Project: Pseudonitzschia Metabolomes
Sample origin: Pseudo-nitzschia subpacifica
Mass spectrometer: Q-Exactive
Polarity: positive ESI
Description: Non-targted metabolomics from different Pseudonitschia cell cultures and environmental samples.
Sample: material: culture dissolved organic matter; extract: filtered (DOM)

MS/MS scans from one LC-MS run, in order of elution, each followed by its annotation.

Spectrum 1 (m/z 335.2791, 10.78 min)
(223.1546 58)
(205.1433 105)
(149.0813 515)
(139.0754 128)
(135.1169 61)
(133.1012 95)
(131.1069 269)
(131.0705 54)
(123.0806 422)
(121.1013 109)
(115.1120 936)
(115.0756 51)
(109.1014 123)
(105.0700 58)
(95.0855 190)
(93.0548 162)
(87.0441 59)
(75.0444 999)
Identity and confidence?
C18H39O5+; most likely C18H38O5 as [M+H]+. No structure assigned. Class: Glycerolipids. (p = 0.94).
Fragment ions: 223.1546 C10H23O5+ loss of C8H16; 205.1433 C10H21O4+ loss of C8H18O; 149.0813 C6H13O4+ loss of C12H26O; 139.0754 C8H11O2+ loss of C10H28O3; 135.1169 C10H15+; 133.1012 C10H13+; 131.1069 C7H15O2+; 131.0705 C6H11O3+; 123.0806 C8H11O+; 121.1013 C9H13+; 115.1120 C7H15O+; 115.0756 C6H11O2+; 109.1014 C8H13+; 105.0700 C8H9+; 95.0855 C7H11+; 93.0548 C3H9O3+; 87.0441 C4H7O2+; 75.0444 C3H7O2+

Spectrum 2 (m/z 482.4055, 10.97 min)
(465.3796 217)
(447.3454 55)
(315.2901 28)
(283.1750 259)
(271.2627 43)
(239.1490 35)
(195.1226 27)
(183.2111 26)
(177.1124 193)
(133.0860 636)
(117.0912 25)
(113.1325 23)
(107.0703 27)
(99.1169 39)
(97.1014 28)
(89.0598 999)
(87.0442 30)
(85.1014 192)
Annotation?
C25H56NO7+; most likely C25H52O7 as [M+NH4]+. No structure assigned. Class: Organooxygen compounds. (p = 0.99).
Fragment ions: 465.3796 C25H53O7+ loss of NH3; 283.1750 C12H27O7+ loss of C13H29N; 85.1014 C6H13+
Ranked candidates for C25H52O7 [M+NH4]+: CCCCCCCCCCCCCOCCOCCOCCOCCOCCOCCO, p=0.30; CC(C)CCCCCCCCCCOCCOCCOCCOCCOCCOCCO, p=0.09; none of these, p=0.61

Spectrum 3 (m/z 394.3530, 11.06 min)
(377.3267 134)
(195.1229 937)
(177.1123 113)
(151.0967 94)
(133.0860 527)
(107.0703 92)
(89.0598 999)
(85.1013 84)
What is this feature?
C21H48NO5+; most likely C21H44O5 as [M+NH4]+. No structure assigned. Class: Organooxygen compounds. (p = 0.98).
Fragment ions: 377.3267 C21H45O5+ loss of NH3; 195.1229 C8H19O5+ loss of C13H29N; 151.0967 C6H15O4+; 107.0703 C4H11O3+; 85.1013 C6H13+
Ranked candidates for C21H44O5 [M+NH4]+: 2-[2-[2-(2-tridecoxyethoxy)ethoxy]ethoxy]ethanol, CCCCCCCCCCCCCOCCOCCOCCOCCO, p=0.13; 2-[2-[2-(2-tridecan-7-yloxyethoxy)ethoxy]ethoxy]ethanol, CCCCCCC(CCCCCC)OCCOCCOCCOCCO, p=0.06; CCCCCCCCCCCC(C)OCCOCCOCCOCCO (in silico), p=0.04; none of these, p=0.77

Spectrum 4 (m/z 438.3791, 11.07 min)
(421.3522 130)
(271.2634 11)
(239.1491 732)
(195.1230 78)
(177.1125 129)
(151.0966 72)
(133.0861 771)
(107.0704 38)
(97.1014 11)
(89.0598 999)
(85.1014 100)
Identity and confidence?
C23H52NO6+; most likely C23H48O6 as [M+NH4]+. No structure assigned. (p = 0.98).
Fragment ions: 421.3522 C23H49O6+ loss of NH3; 239.1491 C10H23O6+ loss of C13H29N; 195.1230 C8H19O5+; 151.0966 C6H15O4+; 85.1014 C6H13+
Ranked candidates for C23H48O6 [M+NH4]+: 2-[2-[2-[2-(2-tridecoxyethoxy)ethoxy]ethoxy]ethoxy]ethanol, CCCCCCCCCCCCCOCCOCCOCCOCCOCCO, p=0.30; none of these, p=0.70

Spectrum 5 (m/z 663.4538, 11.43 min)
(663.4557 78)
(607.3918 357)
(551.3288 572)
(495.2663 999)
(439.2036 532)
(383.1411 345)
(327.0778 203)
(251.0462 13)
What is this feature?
Tris(2,4-di-tert-butylphenyl)phosphate, C42H63O4P, [M+H]+, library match (level 2). SMILES CC(C)(C)c1ccc(OP(=O)(Oc2ccc(C(C)(C)C)cc2C(C)(C)C)Oc2ccc(C(C)(C)C)cc2C(C)(C)C)c(C(C)(C)C)c1 Stereochemistry is not determined. Compound class: Organic acids and derivatives / Organic phosphoric acids and derivatives.
Fragment ions: 663.4557 precursor; 607.3918 C38H56O4P+ loss of C4H8; 551.3288 C34H48O4P+ loss of C8H16; 495.2663 C30H40O4P+ loss of C12H24; 439.2036 C26H32O4P+; 383.1411 C22H24O4P+

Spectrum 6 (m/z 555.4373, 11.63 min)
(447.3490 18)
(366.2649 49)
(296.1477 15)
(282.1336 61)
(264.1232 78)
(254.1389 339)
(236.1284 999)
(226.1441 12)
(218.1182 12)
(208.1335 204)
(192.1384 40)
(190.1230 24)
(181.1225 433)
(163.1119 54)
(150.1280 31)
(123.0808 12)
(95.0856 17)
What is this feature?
Level 4: C31H55NO6 | [M+NH4]+.
Fragment ions: 366.2649 C21H36NO4+ loss of C10H23NO2; 282.1336 C14H20NO5+; 264.1232 C14H18NO4+; 254.1389 C13H20NO4+; 236.1284 C13H18NO3+; 208.1335 C12H18NO2+; 181.1225 C11H17O2+; 163.1119 C11H15O+

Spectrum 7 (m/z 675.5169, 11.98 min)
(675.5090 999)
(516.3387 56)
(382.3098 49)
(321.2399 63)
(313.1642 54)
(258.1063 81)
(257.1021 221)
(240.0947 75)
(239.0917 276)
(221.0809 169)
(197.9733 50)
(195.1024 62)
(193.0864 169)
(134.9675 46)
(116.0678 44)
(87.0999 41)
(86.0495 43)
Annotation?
Not annotated.

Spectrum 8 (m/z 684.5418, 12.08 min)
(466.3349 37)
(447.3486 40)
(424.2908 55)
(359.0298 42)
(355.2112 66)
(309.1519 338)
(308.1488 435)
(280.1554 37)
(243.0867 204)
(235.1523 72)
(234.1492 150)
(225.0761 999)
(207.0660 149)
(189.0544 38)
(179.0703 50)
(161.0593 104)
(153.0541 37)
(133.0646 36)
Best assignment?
Unassigned.

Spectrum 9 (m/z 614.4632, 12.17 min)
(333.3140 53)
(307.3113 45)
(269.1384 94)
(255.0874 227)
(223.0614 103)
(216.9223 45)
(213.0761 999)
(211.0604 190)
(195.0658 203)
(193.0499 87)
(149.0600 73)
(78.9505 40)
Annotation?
Unassigned.

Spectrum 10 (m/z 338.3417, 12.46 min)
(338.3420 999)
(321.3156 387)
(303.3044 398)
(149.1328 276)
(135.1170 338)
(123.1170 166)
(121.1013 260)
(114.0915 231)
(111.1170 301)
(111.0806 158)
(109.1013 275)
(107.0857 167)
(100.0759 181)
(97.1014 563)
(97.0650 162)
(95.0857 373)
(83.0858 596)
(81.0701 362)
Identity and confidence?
C22H44NO+; most likely C22H43NO as [M+H]+. No structure assigned. Class: Fatty Acyls. (p = 0.96).
Fragment ions: 338.3420 precursor; 321.3156 C22H41O+ loss of NH3; 303.3044 C22H39+ loss of H2O + NH3; 149.1328 C11H17+ loss of C11H27NO; 135.1170 C10H15+; 123.1170 C9H15+; 121.1013 C9H13+; 114.0915 C6H12NO+; 111.1170 C8H15+; 111.0806 C7H11O+; 109.1013 C8H13+; 107.0857 C8H11+; 100.0759 C5H10NO+; 97.1014 C7H13+; 97.0650 C6H9O+; 95.0857 C7H11+; 83.0858 C6H11+; 81.0701 C6H9+

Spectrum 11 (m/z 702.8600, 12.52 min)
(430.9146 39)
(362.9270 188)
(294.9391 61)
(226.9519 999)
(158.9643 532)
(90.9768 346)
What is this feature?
No annotation.

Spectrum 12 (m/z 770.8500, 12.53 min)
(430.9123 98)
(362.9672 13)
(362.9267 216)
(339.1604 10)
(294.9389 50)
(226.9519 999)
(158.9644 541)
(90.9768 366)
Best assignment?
No annotation.

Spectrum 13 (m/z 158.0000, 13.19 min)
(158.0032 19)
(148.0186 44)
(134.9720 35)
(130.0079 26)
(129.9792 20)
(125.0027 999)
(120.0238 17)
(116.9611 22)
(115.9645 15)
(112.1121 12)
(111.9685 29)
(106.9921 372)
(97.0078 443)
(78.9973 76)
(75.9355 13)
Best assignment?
Unknown.

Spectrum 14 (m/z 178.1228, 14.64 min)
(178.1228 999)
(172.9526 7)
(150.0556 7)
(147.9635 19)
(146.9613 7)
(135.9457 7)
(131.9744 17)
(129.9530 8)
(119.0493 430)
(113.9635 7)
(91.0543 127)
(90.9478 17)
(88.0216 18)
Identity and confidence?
Composition C11H16NO+; not identified further. (p = 1.00).
Fragment ions: 178.1228 precursor; 119.0493 C8H7O+ loss of C3H9N; 91.0543 C7H7+ loss of C4H9NO
Ranked candidates for C11H16NO [M]+: trimethyl(phenacyl)azanium, C[N+](C)(C)CC(=O)c1ccccc1, p=0.51; none of these, p=0.49

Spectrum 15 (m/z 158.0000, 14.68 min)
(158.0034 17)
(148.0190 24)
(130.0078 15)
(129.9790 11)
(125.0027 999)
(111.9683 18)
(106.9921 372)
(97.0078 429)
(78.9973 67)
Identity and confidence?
Not annotated.

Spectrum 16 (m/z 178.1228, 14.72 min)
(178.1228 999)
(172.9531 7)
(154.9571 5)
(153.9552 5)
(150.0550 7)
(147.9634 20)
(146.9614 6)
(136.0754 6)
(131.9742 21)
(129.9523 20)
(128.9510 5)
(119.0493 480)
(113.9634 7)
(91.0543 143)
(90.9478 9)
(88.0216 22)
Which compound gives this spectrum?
Composition C11H16NO+; not identified further. (p = 1.00).
Fragment ions: 178.1228 precursor; 119.0493 C8H7O+ loss of C3H9N; 91.0543 C7H7+ loss of C4H9NO
Ranked candidates for C11H16NO [M]+: trimethyl(phenacyl)azanium, C[N+](C)(C)CC(=O)c1ccccc1, p=0.51; none of these, p=0.49
